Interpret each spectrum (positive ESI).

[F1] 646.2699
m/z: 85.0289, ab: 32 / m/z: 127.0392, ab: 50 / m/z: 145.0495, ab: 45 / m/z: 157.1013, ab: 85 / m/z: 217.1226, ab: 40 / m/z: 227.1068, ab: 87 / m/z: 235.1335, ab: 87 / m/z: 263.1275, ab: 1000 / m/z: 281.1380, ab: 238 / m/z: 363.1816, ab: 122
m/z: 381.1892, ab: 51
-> C29H44NO15+; most likely C29H40O15 as [M+NH4]+. No structure assigned. (p = 0.97). Observed at 5.9 min.
Peak assignments: 127.0392 C6H7O3+ | 145.0495 C6H9O4+ | 157.1013 C12H13+ | 217.1226 C14H17O2+ | 227.1068 C15H15O2+ | 235.1335 C14H19O3+ | 263.1275 C15H19O4+ | 281.1380 C15H21O5+ | 363.1816 C20H27O6+ | 381.1892 C20H29O7+

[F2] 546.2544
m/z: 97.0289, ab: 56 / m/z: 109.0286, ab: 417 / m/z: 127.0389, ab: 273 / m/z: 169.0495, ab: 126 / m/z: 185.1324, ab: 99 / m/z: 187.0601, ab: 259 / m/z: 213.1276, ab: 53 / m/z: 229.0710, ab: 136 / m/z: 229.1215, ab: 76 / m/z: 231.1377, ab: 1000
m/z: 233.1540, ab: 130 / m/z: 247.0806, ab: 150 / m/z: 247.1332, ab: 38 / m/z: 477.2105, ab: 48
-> C25H40NO12+; most likely C25H36O12 as [M+NH4]+. No structure assigned. (p = 0.98). Observed at 5.7 min.
Peak assignments: 97.0289 C5H5O2+ | 109.0286 C6H5O2+ | 127.0389 C6H7O3+ | 169.0495 C8H9O4+ | 185.1324 C14H17+ | 187.0601 C8H11O5+ | 213.1276 C15H17O+ | 229.0710 C10H13O6+ | 229.1215 C15H17O2+ | 231.1377 C15H19O2+ | 233.1540 C15H21O2+ | 247.0806 C10H15O7+

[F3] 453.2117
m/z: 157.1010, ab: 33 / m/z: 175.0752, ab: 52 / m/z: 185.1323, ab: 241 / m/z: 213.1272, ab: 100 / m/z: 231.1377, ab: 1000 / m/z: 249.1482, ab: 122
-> The ion is C23H33O9+. (p = 0.97). Observed at 5.6 min.
Peak assignments: 175.0752 C11H11O2+ | 185.1323 C14H17+ | 213.1272 C15H17O+ | 231.1377 C15H19O2+ | 249.1482 C15H21O3+

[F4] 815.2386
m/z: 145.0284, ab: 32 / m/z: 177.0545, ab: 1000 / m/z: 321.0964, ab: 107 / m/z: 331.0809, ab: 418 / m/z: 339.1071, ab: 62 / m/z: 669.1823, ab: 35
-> C39H43O19+; most likely C39H42O19 as [M+H]+. No structure assigned. Likely class: Flavonoids. (p = 0.99). Observed at 5.6 min.
Peak assignments: 177.0545 C10H9O3+ | 321.0964 C16H17O7+ | 331.0809 C17H15O7+ | 339.1071 C16H19O8+

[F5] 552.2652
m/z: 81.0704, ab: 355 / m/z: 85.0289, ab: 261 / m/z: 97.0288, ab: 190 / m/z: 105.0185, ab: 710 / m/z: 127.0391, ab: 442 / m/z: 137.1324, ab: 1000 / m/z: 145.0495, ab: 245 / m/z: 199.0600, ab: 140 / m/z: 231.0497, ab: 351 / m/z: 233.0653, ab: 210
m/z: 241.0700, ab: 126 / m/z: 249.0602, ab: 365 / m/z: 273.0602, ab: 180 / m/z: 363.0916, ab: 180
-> C24H42NO13+; most likely C24H38O13 as [M+NH4]+. No structure assigned. Likely class: Fatty Acyls. (p = 0.95). Observed at 5.6 min.
Peak assignments: 81.0704 C6H9+ | 85.0289 C4H5O2+ | 97.0288 C5H5O2+ | 105.0185 C3H5O4+ | 127.0391 C6H7O3+ | 137.1324 C10H17+ | 145.0495 C6H9O4+ | 199.0600 C9H11O5+ | 231.0497 C9H11O7+ | 233.0653 C9H13O7+ | 241.0700 C11H13O6+ | 249.0602 C9H13O8+ | 273.0602 C11H13O8+ | 363.0916 C14H19O11+

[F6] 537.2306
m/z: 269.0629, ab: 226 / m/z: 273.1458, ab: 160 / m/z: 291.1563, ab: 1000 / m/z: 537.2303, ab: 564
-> C25H38NaO11+; most likely C25H38O11 as [M+Na]+. No structure assigned. (p = 0.99). Observed at 5.7 min.
Peak assignments: 269.0629 C10H14NaO7+ | 273.1458 C15H22NaO3+ | 291.1563 C15H24NaO4+ | 537.2303 precursor

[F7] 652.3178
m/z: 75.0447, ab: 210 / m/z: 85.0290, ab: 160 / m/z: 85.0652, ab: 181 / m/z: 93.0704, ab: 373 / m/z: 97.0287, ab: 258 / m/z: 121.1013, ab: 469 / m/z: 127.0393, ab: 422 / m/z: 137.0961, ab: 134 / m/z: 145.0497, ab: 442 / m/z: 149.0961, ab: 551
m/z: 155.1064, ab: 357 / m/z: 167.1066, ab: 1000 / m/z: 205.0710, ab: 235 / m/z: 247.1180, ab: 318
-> C29H50NO15+; most likely C29H46O15 as [M+NH4]+. No structure assigned. Likely class: Saccharolipids. (p = 0.99). Observed at 5.6 min.
Peak assignments: 75.0447 C3H7O2+ | 85.0290 C4H5O2+ | 85.0652 C5H9O+ | 93.0704 C7H9+ | 97.0287 C5H5O2+ | 121.1013 C9H13+ | 127.0393 C6H7O3+ | 137.0961 C9H13O+ | 145.0497 C6H9O4+ | 149.0961 C10H13O+ | 155.1064 C9H15O2+ | 167.1066 C10H15O2+ | 205.0710 C8H13O6+ | 247.1180 C11H19O6+

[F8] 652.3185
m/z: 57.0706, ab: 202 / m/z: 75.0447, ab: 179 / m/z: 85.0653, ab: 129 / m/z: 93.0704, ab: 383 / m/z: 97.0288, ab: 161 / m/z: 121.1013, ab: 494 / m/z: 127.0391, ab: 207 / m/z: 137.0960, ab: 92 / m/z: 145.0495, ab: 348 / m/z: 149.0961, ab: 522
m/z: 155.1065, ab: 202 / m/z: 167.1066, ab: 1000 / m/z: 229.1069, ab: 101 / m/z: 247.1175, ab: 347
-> C29H50NO15+; most likely C29H46O15 as [M+NH4]+. No structure assigned. Likely class: Saccharolipids. (p = 0.99). Observed at 5.5 min.
Peak assignments: 57.0706 C4H9+ | 75.0447 C3H7O2+ | 85.0653 C5H9O+ | 93.0704 C7H9+ | 97.0288 C5H5O2+ | 121.1013 C9H13+ | 127.0391 C6H7O3+ | 137.0960 C9H13O+ | 145.0495 C6H9O4+ | 149.0961 C10H13O+ | 155.1065 C9H15O2+ | 167.1066 C10H15O2+ | 229.1069 C11H17O5+ | 247.1175 C11H19O6+

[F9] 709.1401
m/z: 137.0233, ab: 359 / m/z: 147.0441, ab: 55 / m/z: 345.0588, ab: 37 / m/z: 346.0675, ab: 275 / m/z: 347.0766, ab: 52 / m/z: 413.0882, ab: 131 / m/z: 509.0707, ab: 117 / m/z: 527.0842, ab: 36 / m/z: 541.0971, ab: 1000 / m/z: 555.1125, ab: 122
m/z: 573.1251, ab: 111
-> The ion is best explained as C34H29O17+. Observed at 5.5 min.
Peak assignments: 137.0233 C7H5O3+ | 147.0441 C9H7O2+ | 346.0675 C17H14O8+• | 347.0766 C17H15O8+ | 413.0882 C21H17O9+ | 509.0707 C25H17O12+ | 541.0971 C26H21O13+ | 555.1125 C27H23O13+ | 573.1251 C27H25O14+

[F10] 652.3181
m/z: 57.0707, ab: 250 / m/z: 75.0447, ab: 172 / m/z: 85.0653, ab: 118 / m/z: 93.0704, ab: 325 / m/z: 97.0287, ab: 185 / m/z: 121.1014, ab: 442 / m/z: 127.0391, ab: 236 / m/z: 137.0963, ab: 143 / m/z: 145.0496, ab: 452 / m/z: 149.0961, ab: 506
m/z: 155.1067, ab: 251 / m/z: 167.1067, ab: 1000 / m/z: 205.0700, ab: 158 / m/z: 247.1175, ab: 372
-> C29H50NO15+; most likely C29H46O15 as [M+NH4]+. No structure assigned. (p = 0.99). Observed at 5.6 min.
Peak assignments: 57.0707 C4H9+ | 75.0447 C3H7O2+ | 85.0653 C5H9O+ | 93.0704 C7H9+ | 97.0287 C5H5O2+ | 121.1014 C9H13+ | 127.0391 C6H7O3+ | 137.0963 C9H13O+ | 145.0496 C6H9O4+ | 149.0961 C10H13O+ | 155.1067 C9H15O2+ | 167.1067 C10H15O2+ | 205.0700 C8H13O6+ | 247.1175 C11H19O6+

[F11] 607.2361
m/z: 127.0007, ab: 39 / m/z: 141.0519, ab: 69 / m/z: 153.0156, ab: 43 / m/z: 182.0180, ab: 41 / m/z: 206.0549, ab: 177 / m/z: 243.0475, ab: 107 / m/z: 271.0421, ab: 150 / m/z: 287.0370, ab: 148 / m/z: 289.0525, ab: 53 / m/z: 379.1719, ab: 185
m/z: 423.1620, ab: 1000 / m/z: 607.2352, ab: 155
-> C28H40NaO13+; most likely C28H40O13 as [M+Na]+. No structure assigned. Likely class: Prenol lipids. (p = 0.97). Observed at 5.7 min.
Peak assignments: 141.0519 C5H10NaO3+ | 153.0156 C5H6NaO4+ | 206.0549 C9H11NaO4+• | 243.0475 C8H12NaO7+ | 271.0421 C9H12NaO8+ | 287.0370 C9H12NaO9+ | 289.0525 C9H14NaO9+ | 379.1719 C18H28NaO7+ | 423.1620 C19H28NaO9+ | 607.2352 precursor

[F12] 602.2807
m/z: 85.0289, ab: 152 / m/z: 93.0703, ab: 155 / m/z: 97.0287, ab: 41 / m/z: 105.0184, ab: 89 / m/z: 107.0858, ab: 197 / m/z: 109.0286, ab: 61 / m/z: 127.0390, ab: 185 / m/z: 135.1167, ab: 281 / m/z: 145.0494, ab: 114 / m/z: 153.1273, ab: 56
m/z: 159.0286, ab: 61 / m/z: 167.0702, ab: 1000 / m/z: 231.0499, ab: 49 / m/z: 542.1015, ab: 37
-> C28H44NO13+; most likely C28H40O13 as [M+NH4]+. No structure assigned. Likely class: Prenol lipids. (p = 0.94). Observed at 5.7 min.
Peak assignments: 85.0289 C4H5O2+ | 93.0703 C7H9+ | 97.0287 C5H5O2+ | 105.0184 C3H5O4+ | 107.0858 C8H11+ | 109.0286 C6H5O2+ | 127.0390 C6H7O3+ | 135.1167 C10H15+ | 145.0494 C6H9O4+ | 153.1273 C10H17O+ | 159.0286 C6H7O5+ | 167.0702 C9H11O3+ | 231.0499 C9H11O7+

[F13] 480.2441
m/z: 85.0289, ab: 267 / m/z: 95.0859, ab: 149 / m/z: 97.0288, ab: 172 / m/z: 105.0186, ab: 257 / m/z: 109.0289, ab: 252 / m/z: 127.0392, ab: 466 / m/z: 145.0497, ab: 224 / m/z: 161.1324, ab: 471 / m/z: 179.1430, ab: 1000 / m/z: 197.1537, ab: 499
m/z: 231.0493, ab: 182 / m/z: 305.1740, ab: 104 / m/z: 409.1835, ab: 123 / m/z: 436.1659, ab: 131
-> C21H38NO11+; most likely C21H34O11 as [M+NH4]+. No structure assigned. (p = 0.98). Observed at 5.7 min.
Peak assignments: 85.0289 C4H5O2+ | 95.0859 C7H11+ | 97.0288 C5H5O2+ | 105.0186 C3H5O4+ | 109.0289 C6H5O2+ | 127.0392 C6H7O3+ | 145.0497 C6H9O4+ | 161.1324 C12H17+ | 179.1430 C12H19O+ | 197.1537 C12H21O2+ | 231.0493 C9H11O7+ | 305.1740 C18H25O4+

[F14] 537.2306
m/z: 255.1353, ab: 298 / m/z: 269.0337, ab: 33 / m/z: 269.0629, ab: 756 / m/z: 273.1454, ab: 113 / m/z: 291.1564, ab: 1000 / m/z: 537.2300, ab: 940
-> C25H38NaO11+; most likely C25H38O11 as [M+Na]+. No structure assigned. (p = 0.99). Observed at 5.6 min.
Peak assignments: 255.1353 C15H20NaO2+ | 269.0629 C10H14NaO7+ | 273.1454 C15H22NaO3+ | 291.1564 C15H24NaO4+ | 537.2300 precursor

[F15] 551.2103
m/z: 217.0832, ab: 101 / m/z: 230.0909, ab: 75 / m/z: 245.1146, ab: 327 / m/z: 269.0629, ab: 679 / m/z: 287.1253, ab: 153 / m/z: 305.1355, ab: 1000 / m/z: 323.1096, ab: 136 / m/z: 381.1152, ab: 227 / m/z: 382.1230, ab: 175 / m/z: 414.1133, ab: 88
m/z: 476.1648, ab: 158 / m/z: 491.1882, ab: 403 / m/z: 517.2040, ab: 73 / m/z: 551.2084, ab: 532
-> C25H36NaO12+; most likely C25H36O12 as [M+Na]+. No structure assigned. (p = 0.99). Observed at 5.7 min.
Peak assignments: 217.0832 C11H14NaO3+ | 245.1146 C13H18NaO3+ | 269.0629 C10H14NaO7+ | 287.1253 C15H20NaO4+ | 305.1355 C15H22NaO5+ | 323.1096 C14H20NaO7+ | 381.1152 C16H22NaO9+ | 382.1230 C16H23NaO9+• | 476.1648 C22H29NaO10+• | 491.1882 C23H32NaO10+ (C2H4O2 lost) | 551.2084 precursor

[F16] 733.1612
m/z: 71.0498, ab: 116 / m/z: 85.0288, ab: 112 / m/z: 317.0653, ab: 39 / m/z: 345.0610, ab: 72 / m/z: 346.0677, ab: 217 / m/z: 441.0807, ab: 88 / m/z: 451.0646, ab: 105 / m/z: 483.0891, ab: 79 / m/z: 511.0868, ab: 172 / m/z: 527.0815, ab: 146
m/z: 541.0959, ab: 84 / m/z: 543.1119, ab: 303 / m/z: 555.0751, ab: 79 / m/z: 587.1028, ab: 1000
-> Formula only (level 4): C33H32O19, [M+H]+. Observed at 5.7 min.
Peak assignments: 71.0498 C4H7O+ | 85.0288 C4H5O2+ | 345.0610 C17H13O8+ | 346.0677 C17H14O8+• | 441.0807 C22H17O10+ | 451.0646 C23H15O10+ | 511.0868 C25H19O12+ | 527.0815 C25H19O13+ | 541.0959 C26H21O13+ | 543.1119 C26H23O13+ | 555.0751 C26H19O14+ | 587.1028 C27H23O15+

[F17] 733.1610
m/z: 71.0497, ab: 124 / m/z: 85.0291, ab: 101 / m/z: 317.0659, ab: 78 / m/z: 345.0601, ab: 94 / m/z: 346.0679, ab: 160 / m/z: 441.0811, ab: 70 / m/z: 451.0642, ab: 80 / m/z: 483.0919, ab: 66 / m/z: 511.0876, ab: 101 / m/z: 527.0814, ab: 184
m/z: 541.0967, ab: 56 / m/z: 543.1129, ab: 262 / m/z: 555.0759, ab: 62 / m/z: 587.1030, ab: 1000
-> Best formula C33H32O19 as [M+H]+; not identified further. Observed at 5.7 min.
Peak assignments: 71.0497 C4H7O+ | 85.0291 C4H5O2+ | 317.0659 C16H13O7+ | 345.0601 C17H13O8+ | 346.0679 C17H14O8+• | 441.0811 C22H17O10+ | 451.0642 C23H15O10+ | 483.0919 C24H19O11+ | 511.0876 C25H19O12+ | 527.0814 C25H19O13+ | 541.0967 C26H21O13+ | 543.1129 C26H23O13+ | 555.0759 C26H19O14+ | 587.1030 C27H23O15+

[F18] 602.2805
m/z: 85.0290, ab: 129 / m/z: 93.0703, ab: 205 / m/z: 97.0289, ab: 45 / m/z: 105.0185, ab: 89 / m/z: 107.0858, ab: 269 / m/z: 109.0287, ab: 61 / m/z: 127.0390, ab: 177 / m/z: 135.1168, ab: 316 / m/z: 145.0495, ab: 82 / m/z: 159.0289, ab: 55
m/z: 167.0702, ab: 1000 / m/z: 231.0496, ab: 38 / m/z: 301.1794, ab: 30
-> C28H44NO13+; most likely C28H40O13 as [M+NH4]+. No structure assigned. (p = 0.95). Observed at 5.7 min.
Peak assignments: 85.0290 C4H5O2+ | 93.0703 C7H9+ | 97.0289 C5H5O2+ | 105.0185 C3H5O4+ | 107.0858 C8H11+ | 109.0287 C6H5O2+ | 127.0390 C6H7O3+ | 135.1168 C10H15+ | 145.0495 C6H9O4+ | 159.0289 C6H7O5+ | 167.0702 C9H11O3+

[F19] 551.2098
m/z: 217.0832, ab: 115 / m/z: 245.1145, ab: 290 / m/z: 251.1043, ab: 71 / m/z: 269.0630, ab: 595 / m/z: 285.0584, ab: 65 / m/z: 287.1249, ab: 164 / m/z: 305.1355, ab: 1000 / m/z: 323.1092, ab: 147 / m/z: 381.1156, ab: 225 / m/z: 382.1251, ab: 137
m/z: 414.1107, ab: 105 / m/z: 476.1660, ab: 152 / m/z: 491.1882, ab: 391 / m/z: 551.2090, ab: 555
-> C25H36NaO12+; most likely C25H36O12 as [M+Na]+. No structure assigned. (p = 0.99). Observed at 5.7 min.
Peak assignments: 217.0832 C11H14NaO3+ | 245.1145 C13H18NaO3+ | 251.1043 C15H16NaO2+ | 269.0630 C10H14NaO7+ | 285.0584 C10H14NaO8+ | 287.1249 C15H20NaO4+ | 305.1355 C15H22NaO5+ | 323.1092 C14H20NaO7+ | 381.1156 C16H22NaO9+ | 491.1882 C23H32NaO10+ (C2H4O2 lost) | 551.2090 precursor

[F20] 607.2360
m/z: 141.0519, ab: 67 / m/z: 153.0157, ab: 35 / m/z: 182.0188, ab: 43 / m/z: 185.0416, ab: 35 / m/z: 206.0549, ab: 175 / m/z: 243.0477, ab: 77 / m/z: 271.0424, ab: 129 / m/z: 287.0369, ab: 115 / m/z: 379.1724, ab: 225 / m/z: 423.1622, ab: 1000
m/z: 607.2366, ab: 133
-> C28H40NaO13+; most likely C28H40O13 as [M+Na]+. No structure assigned. Likely class: Prenol lipids. (p = 0.97). Observed at 5.7 min.
Peak assignments: 141.0519 C5H10NaO3+ | 206.0549 C9H11NaO4+• | 243.0477 C8H12NaO7+ | 271.0424 C9H12NaO8+ | 287.0369 C9H12NaO9+ | 379.1724 C18H28NaO7+ | 423.1622 C19H28NaO9+ | 607.2366 precursor

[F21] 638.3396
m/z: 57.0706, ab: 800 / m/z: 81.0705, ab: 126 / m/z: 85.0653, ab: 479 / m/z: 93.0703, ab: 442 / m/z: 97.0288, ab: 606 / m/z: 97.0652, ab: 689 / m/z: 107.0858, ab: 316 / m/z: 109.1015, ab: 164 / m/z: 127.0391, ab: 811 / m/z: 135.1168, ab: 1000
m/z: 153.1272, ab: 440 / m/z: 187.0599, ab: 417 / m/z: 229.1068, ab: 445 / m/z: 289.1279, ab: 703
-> C29H52NO14+; most likely C29H48O14 as [M+NH4]+. No structure assigned. (p = 0.99). Observed at 5.8 min.
Peak assignments: 57.0706 C4H9+ | 81.0705 C6H9+ | 85.0653 C5H9O+ | 93.0703 C7H9+ | 97.0288 C5H5O2+ | 97.0652 C6H9O+ | 107.0858 C8H11+ | 109.1015 C8H13+ | 127.0391 C6H7O3+ | 135.1168 C10H15+ | 153.1272 C10H17O+ | 187.0599 C8H11O5+ | 229.1068 C11H17O5+ | 289.1279 C13H21O7+

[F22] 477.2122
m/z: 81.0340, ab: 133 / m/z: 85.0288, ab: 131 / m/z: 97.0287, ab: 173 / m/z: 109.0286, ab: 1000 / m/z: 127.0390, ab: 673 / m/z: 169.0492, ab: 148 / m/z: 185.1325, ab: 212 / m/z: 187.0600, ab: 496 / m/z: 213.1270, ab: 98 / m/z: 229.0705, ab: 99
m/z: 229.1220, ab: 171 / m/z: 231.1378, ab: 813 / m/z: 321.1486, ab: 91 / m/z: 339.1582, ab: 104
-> C25H33O9+; most likely C25H32O9 as [M+H]+. No structure assigned. Likely class: Prenol lipids. (p = 0.83). Observed at 5.7 min.
Peak assignments: 81.0340 C5H5O+ | 85.0288 C4H5O2+ | 97.0287 C5H5O2+ | 109.0286 C6H5O2+ | 127.0390 C6H7O3+ | 169.0492 C8H9O4+ | 185.1325 C14H17+ | 187.0600 C8H11O5+ | 213.1270 C15H17O+ | 229.0705 C10H13O6+ | 229.1220 C15H17O2+ | 231.1378 C15H19O2+ | 339.1582 C21H23O4+

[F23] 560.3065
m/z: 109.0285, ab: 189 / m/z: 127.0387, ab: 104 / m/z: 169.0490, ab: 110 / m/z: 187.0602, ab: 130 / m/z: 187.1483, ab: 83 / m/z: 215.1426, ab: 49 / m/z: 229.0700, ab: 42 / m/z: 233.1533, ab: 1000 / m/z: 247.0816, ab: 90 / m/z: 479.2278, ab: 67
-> C27H46NO11+; most likely C27H42O11 as [M+NH4]+. No structure assigned. Likely class: Prenol lipids. (p = 0.99). Observed at 5.7 min.
Peak assignments: 109.0285 C6H5O2+ | 127.0387 C6H7O3+ | 169.0490 C8H9O4+ | 187.0602 C8H11O5+ | 187.1483 C14H19+ | 215.1426 C15H19O+ | 229.0700 C10H13O6+ | 233.1533 C15H21O2+ | 247.0816 C10H15O7+ | 479.2278 C25H35O9+ (C2H11NO2 lost)

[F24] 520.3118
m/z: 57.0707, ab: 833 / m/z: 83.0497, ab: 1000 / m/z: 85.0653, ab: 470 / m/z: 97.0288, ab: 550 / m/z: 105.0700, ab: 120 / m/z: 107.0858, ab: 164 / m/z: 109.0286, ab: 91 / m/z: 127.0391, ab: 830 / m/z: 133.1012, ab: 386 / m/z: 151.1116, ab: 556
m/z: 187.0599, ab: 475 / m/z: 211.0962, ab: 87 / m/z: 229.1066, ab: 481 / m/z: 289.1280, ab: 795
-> C25H46NO10+; most likely C25H42O10 as [M+NH4]+. No structure assigned. (p = 1.00). Observed at 5.8 min.
Peak assignments: 57.0707 C4H9+ | 83.0497 C5H7O+ | 85.0653 C5H9O+ | 97.0288 C5H5O2+ | 105.0700 C8H9+ | 107.0858 C8H11+ | 109.0286 C6H5O2+ | 127.0391 C6H7O3+ | 133.1012 C10H13+ | 151.1116 C10H15O+ | 187.0599 C8H11O5+ | 211.0962 C11H15O4+ | 229.1066 C11H17O5+ | 289.1280 C13H21O7+

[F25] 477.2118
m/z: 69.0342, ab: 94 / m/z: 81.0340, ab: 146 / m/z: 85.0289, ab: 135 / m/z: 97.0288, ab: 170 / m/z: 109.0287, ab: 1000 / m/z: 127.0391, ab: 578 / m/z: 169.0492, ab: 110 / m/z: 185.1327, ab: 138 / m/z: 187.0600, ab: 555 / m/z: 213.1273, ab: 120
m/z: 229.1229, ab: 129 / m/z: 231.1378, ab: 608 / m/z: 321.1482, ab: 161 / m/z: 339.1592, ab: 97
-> C25H33O9+; most likely C25H32O9 as [M+H]+. No structure assigned. Likely class: Prenol lipids. (p = 0.83). Observed at 5.9 min.
Peak assignments: 69.0342 C4H5O+ | 81.0340 C5H5O+ | 85.0289 C4H5O2+ | 97.0288 C5H5O2+ | 109.0287 C6H5O2+ | 127.0391 C6H7O3+ | 169.0492 C8H9O4+ | 185.1327 C14H17+ | 187.0600 C8H11O5+ | 213.1273 C15H17O+ | 229.1229 C15H17O2+ | 231.1378 C15H19O2+ | 339.1592 C21H23O4+

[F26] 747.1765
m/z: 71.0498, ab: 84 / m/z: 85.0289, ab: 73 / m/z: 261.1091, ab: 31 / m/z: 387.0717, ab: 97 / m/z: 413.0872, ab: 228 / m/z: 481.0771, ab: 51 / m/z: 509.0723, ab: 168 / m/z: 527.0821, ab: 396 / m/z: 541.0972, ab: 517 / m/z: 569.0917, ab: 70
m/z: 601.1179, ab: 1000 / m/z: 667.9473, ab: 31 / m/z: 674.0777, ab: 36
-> C34H35O19+; most likely C34H34O19 as [M+H]+. No structure assigned. (p = 0.80). Observed at 5.7 min.
Peak assignments: 71.0498 C4H7O+ | 85.0289 C4H5O2+ | 387.0717 C19H15O9+ | 413.0872 C21H17O9+ | 481.0771 C24H17O11+ | 509.0723 C25H17O12+ | 527.0821 C25H19O13+ | 541.0972 C26H21O13+ | 569.0917 C27H21O14+ | 601.1179 C28H25O15+

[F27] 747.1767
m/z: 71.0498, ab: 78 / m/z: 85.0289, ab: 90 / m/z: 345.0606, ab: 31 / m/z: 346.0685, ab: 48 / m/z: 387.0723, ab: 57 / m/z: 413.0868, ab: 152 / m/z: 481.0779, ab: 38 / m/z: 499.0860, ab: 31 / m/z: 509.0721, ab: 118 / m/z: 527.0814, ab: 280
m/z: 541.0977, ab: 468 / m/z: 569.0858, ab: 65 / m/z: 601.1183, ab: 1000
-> C34H35O19+; most likely C34H34O19 as [M+H]+. No structure assigned. Likely class: Flavonoids. (p = 0.80). Observed at 5.8 min.
Peak assignments: 71.0498 C4H7O+ | 85.0289 C4H5O2+ | 387.0723 C19H15O9+ | 413.0868 C21H17O9+ | 509.0721 C25H17O12+ | 527.0814 C25H19O13+ | 541.0977 C26H21O13+ | 601.1183 C28H25O15+

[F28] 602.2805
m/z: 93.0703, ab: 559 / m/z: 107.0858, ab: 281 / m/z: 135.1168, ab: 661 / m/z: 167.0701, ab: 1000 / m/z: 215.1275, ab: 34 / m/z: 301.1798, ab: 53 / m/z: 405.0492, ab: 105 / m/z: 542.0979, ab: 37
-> C28H44NO13+; most likely C28H40O13 as [M+NH4]+. No structure assigned. (p = 0.93). Observed at 5.7 min.
Peak assignments: 93.0703 C7H9+ | 107.0858 C8H11+ | 135.1168 C10H15+ | 167.0701 C9H11O3+ | 301.1798 C19H25O3+

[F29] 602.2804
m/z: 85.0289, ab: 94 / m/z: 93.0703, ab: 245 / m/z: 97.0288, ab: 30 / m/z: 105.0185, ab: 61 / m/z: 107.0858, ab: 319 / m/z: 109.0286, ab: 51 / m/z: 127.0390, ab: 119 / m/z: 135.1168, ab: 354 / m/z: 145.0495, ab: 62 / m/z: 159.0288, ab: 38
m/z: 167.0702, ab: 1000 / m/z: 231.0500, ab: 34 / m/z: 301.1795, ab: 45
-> C28H44NO13+; most likely C28H40O13 as [M+NH4]+. No structure assigned. Likely class: Prenol lipids. (p = 0.95). Observed at 5.6 min.
Peak assignments: 85.0289 C4H5O2+ | 93.0703 C7H9+ | 105.0185 C3H5O4+ | 107.0858 C8H11+ | 109.0286 C6H5O2+ | 127.0390 C6H7O3+ | 135.1168 C10H15+ | 145.0495 C6H9O4+ | 167.0702 C9H11O3+ | 301.1795 C19H25O3+

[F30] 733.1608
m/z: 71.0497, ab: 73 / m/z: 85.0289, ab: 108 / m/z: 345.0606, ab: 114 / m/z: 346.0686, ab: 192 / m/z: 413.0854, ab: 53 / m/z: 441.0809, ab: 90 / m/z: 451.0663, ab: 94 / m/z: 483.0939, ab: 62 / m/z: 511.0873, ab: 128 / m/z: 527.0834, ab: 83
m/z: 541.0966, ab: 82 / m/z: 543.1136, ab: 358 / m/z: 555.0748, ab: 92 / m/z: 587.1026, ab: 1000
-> Best formula C33H32O19 as [M+H]+; not identified further. Observed at 5.8 min.
Peak assignments: 71.0497 C4H7O+ | 85.0289 C4H5O2+ | 345.0606 C17H13O8+ | 346.0686 C17H14O8+• | 413.0854 C21H17O9+ | 441.0809 C22H17O10+ | 451.0663 C23H15O10+ | 483.0939 C24H19O11+ | 511.0873 C25H19O12+ | 527.0834 C25H19O13+ | 541.0966 C26H21O13+ | 543.1136 C26H23O13+ | 555.0748 C26H19O14+ | 587.1026 C27H23O15+

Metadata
Sample origin: Tetraneuris herbacea
Mass spectrometer: Orbitrap Fusion
Sample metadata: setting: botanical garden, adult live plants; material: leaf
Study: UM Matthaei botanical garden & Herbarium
